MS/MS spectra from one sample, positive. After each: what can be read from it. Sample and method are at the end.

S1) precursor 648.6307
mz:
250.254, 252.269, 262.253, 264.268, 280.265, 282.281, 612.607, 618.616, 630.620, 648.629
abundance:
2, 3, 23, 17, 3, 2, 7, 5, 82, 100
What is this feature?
The ion is C42H82NO3+. Likely class: Sphingolipids. Retention time: 8.6 min.

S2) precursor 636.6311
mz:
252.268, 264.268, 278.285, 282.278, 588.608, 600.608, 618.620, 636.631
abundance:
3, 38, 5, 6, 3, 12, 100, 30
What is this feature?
Head-group and chain ions give ceramide: Cer 18:1;O2/23:0, C41H81NO3, [M+H]+. Double-bond positions are not determined. Retention time: 8.6 min.

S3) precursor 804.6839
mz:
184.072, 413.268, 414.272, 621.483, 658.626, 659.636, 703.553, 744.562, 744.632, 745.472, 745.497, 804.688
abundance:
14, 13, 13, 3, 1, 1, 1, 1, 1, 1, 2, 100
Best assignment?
Lipid: PC O-38:0 (C46H94NO7P, [M+H]+). Retention time: 8.7 min.

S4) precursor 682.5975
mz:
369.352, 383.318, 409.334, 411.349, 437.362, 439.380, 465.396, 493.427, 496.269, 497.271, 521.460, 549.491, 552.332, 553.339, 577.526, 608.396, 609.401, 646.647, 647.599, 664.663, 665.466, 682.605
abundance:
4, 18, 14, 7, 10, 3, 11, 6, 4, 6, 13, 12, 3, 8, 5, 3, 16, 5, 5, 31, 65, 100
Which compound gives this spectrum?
Level 3: TG 38:1 | C41H76O6 | [M+NH4]+. Retention time: 8.8 min.

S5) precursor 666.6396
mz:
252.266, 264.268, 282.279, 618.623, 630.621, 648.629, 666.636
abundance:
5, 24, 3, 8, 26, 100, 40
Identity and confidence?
Lipid Cer 42:1;O3 (C42H83NO4, [M+H]+); chains and positions are not fixed. Retention time: 8.7 min.

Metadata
Organism: Homo sapiens
Method: reversed-phase LC-MS QTOF positive mode
Material: plasma
Clinical group: Pre-diabetic
Neuropathy: Neuropathy
Project: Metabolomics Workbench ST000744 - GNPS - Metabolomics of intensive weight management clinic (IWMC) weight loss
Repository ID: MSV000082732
